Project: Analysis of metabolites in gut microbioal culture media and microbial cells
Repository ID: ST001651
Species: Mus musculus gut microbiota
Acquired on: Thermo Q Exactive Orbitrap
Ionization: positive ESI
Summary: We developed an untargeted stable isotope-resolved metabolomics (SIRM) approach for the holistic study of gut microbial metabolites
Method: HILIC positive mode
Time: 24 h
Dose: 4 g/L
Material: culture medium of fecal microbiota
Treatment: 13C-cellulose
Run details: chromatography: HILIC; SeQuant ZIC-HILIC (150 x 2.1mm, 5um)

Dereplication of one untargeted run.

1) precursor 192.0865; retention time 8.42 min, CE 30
100.0760:37.6 C5H10NO+
102.0553:13.1 C4H8NO2+
126.0914:7.2
128.0706:11.5 C6H10NO2+
130.0499:9.4 C5H8NO3+
132.0655:14.9 C5H10NO3+
146.0810:100.0 C6H12NO3+
147.0844:7.7
174.0760:13.0 C7H12NO4+
192.0864:18.9 precursor
Best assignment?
Likely formula C7H13NO5 ([M+H]+, ion C7H14NO5+). Likely class: Carboxylic acids and derivatives.
Ranked candidates for C7H13NO5 [M+H]+: 0.20 CC(NC(C(=O)O)C(C)O)C(=O)O; 0.80 something else

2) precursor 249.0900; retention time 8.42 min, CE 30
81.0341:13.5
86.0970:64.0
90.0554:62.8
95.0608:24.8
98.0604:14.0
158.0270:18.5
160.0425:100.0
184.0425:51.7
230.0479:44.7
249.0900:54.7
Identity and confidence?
Unassigned.

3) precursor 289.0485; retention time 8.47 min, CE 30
70.0658:6.9 C4H8N+
88.0398:8.7 C3H6NO2+
140.0163:10.7 C6H6NOS+
152.9911:24.3
158.0269:17.5 C6H8NO2S+
186.0217:100.0 C7H8NO3S+
187.0253:7.8
214.0166:32.1 C8H8NO4S+
243.0430:74.3 C9H11N2O4S+
244.0468:8.3
Which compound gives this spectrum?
Likely formula C10H12N2O6S ([M+H]+, ion C10H13N2O6S+). Likely class: Carboxylic acids and derivatives.

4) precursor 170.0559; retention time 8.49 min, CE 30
95.0608:9.6 C5H7N2+
98.9846:3.4
109.0650:4.6
124.0506:97.4 C5H6N3O+
125.0540:5.4
142.0723:19.8
152.0455:23.5 C6H6N3O2+
152.0565:21.2
168.0766:11.9
170.0559:100.0 precursor
Identity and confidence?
Likely formula C6H7N3O3 ([M+H]+, ion C6H8N3O3+).

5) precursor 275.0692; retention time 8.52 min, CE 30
70.0659:15.6 C4H8N+
100.0219:25.3 C4H6NS+
112.0759:42.8 C6H10NO+
113.0793:5.6
116.0708:8.2 C5H10NO2+
130.0499:7.0 C5H8NO3+
132.0114:8.4 C4H6NO2S+
146.0269:100.0 C5H8NO2S+
229.0639:16.9 C9H13N2O3S+
275.0691:35.9 precursor
What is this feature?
Ion formula probably C10H15N2O5S+. Likely class: Carboxylic acids and derivatives.

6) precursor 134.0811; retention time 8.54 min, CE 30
58.0660:18.5 C3H8N+
70.0659:7.2 C4H8N+
74.0243:6.7 C2H4NO2+
74.0607:8.4 C3H8NO+
86.0791:8.7
86.0970:37.7
88.0762:100.0 C4H10NO+
89.0795:6.3
116.0707:6.8 C5H10NO2+
134.0811:19.6 precursor
Annotation?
Likely formula C5H11NO3 ([M+H]+, ion C5H12NO3+). Likely class: Carboxylic acids and derivatives.

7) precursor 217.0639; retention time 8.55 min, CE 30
74.0243:7.3 C2H4NO2+
84.0449:7.0 C4H6NO+
100.0219:100.0 C4H6NS+
146.0269:13.3 C5H8NO2S+
154.0319:10.1 C7H8NOS+
170.0268:9.2 C7H8NO2S+
171.0762:26.9 C7H11N2O3+
172.0424:10.3 C7H10NO2S+
182.0268:7.0 C8H8NO2S+
200.0373:53.8 C8H10NO3S+
What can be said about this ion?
Likely formula C8H12N2O3S ([M+H]+, ion C8H13N2O3S+).

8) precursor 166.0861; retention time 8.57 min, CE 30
56.0504:19.7 C3H6N+
72.0815:57.0
74.0244:97.1 C2H4NO2+
75.0270:22.5
95.0608:21.8
96.0812:27.7 C6H10N+
102.0553:18.2 C4H8NO2+
120.0809:100.0 C8H10N+
123.0442:22.0 C7H7O2+
149.0268:19.2
What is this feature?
The ion is C9H12NO2+.
Ranked candidates for C9H11NO2 [M+H]+: 0.25 Phenylalanine, NC(Cc1ccccc1)C(=O)O; 0.75 something else

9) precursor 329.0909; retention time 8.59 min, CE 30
70.0659:12.1 C4H8N+
102.0375:15.6 C4H8NS+
110.0715:85.1 C5H8N3+
116.0708:14.7 C5H10NO2+
156.0767:100.0 C6H10N3O2+
168.0589:29.4 C7H10N3S+
170.0745:9.8 C7H12N3S+
192.0765:18.1 C9H10N3O2+
239.0956:12.5 C10H15N4OS+
285.1011:35.8 C11H17N4O3S+
Best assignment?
Likely formula C12H16N4O5S ([M+H]+, ion C12H17N4O5S+). Likely class: Carboxylic acids and derivatives.
Ranked candidates for C12H16N4O5S [M+H]+: 0.12 O=C(O)C(Cc1cnc[nH]1)NC(=O)C1CSCC(C(=O)O)N1 (in silico); 0.88 something else

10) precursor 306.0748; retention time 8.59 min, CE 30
70.0659:18.2 C4H8N+
86.0970:23.9 C5H12N+
100.0219:23.4 C4H6NS+
110.0715:11.1 C5H8N3+
132.0113:25.0 C4H6NO2S+
146.0269:100.0 C5H8NO2S+
158.0269:67.5 C6H8NO2S+
186.0218:13.5 C7H8NO3S+
203.0483:84.7 C7H11N2O3S+
216.0323:12.5 C8H10NO4S+
What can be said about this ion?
Likely formula C10H15N3O6S ([M+H]+, ion C10H16N3O6S+). Likely class: Carboxylic acids and derivatives.

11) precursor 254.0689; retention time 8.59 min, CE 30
73.0291:24.0 C3H5O2+
74.0066:34.8 C2H4NS+
80.0501:26.7 C5H6N+
100.0219:52.5 C4H6NS+
122.0271:100.0 C3H8NO2S+
133.0495:29.7 C5H9O4+
146.0269:89.6 C5H8NO2S+
209.0918:25.8
236.0663:99.5
238.1180:31.1
Which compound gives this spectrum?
Likely formula C8H15NO6S ([M+H]+, ion C8H16NO6S+).

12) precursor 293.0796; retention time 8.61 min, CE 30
100.0219:7.8 C4H6NS+
105.0008:3.2
122.0271:10.9 C3H8NO2S+
130.0498:4.2 C5H8NO3+
130.0651:3.4
146.0269:100.0 C5H8NO2S+
147.0303:5.1
160.0425:3.7
172.0602:10.1 C7H10NO4+
247.1073:6.5
Best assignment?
Likely formula C10H16N2O6S ([M+H]+, ion C10H17N2O6S+). Likely class: Carboxylic acids and derivatives.

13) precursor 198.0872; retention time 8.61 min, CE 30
110.0715:31.2 C5H8N3+
125.0710:6.6 C6H9N2O+
137.0708:7.5 C7H9N2O+
152.0817:100.0 C7H10N3O+
153.0848:8.3
156.0767:56.3 C6H10N3O2+
180.0766:4.3 C8H10N3O2+
182.0559:23.6 C7H8N3O3+
183.0399:4.3
198.0871:58.4 precursor
Annotation?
Likely formula C8H11N3O3 ([M+H]+, ion C8H12N3O3+). Likely class: Carboxylic acids and derivatives.
Ranked candidates for C8H11N3O3 [M+H]+: 0.07 3-(2-acetyl-1H-imidazol-5-yl)-2-aminopropanoic acid, CC(=O)c1ncc(CC(N)C(=O)O)[nH]1; 0.06 N-Acetylhistidine, CC(=O)NC(Cc1cnc[nH]1)C(=O)O; 0.87 something else

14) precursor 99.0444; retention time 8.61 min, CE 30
53.0395:25.1 C4H5+
54.0347:8.3
56.0504:7.3
58.9959:25.3
67.0424:12.8
69.0343:100.0 C4H5O+
70.9957:8.7
71.0499:24.6 C4H7O+
81.0341:13.6 C5H5O+
99.0444:13.6 precursor
Identity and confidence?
The ion is C5H7O2+. Another ion of the same compound would help confirm this.

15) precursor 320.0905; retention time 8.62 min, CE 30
100.0219:6.4 C4H6NS+
115.0868:5.0 C5H11N2O+
130.0499:17.1 C5H8NO3+
146.0269:100.0 C5H8NO2S+
147.0303:5.0
147.0763:22.3 C5H11N2O3+
158.0923:5.4 C6H12N3O2+
174.0218:5.0 C6H8NO3S+
191.0483:4.7 C6H11N2O3S+
302.1341:4.7
Best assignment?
Likely formula C11H17N3O6S ([M+H]+, ion C11H18N3O6S+). Likely class: Carboxylic acids and derivatives.

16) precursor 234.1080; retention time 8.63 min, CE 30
70.0659:100.0 C4H8N+
72.0815:10.5 C4H10N+
84.0813:9.3 C5H10N+
102.0553:19.6 C4H8NO2+
106.0502:7.9 C3H8NO3+
112.0871:62.8 C5H10N3+
130.0603:20.8 C4H8N3O2+
132.0114:19.8
162.0582:12.0
216.0976:7.8 C8H14N3O4+
Which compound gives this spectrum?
Likely formula C8H15N3O5 ([M+H]+, ion C8H16N3O5+).

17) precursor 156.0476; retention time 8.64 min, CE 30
56.0504:12.1 C3H6N+
70.0659:3.1 C4H8N+
74.0244:4.8
84.0450:4.6 C4H6NO+
85.0766:3.2
101.0059:14.2 C4H5OS+
110.0715:16.0
112.0218:16.7 C5H6NS+
128.0529:10.1 C6H10NS+
156.0476:100.0 precursor
Annotation?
The ion is C7H10NOS+. Possibly formed in the source.

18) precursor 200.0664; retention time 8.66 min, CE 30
85.0402:66.3 C3H5N2O+
110.0715:29.6 C5H8N3+
152.0817:38.5
154.0609:73.8 C6H8N3O2+
154.0973:32.3
155.0450:57.0 C6H7N2O3+
156.0766:43.3 C6H10N3O2+
182.0558:45.8 C7H8N3O3+
183.0399:66.7 C7H7N2O4+
200.0663:100.0 precursor
What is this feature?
Likely formula C7H9N3O4 ([M+H]+, ion C7H10N3O4+).

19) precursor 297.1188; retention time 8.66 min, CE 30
134.0711:3.8
175.1188:3.2
180.0765:100.0 C8H10N3O2+
181.0798:8.7
192.0322:4.3
297.1191:9.7 precursor
Best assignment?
Likely formula C12H16N4O5 ([M+H]+, ion C12H17N4O5+).

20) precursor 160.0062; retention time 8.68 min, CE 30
67.0424:5.6
70.0295:4.4 C3H4NO+
86.0064:5.1 C3H4NS+
98.0063:38.8 C4H4NS+
114.0010:46.5 C4H4NOS+
116.0166:4.9 C4H6NOS+
141.9957:24.9 C5H4NO2S+
143.0035:100.0 C5H5NO2S+•
144.0069:6.0
160.0062:94.2 precursor
What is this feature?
The ion is C5H6NO3S+.
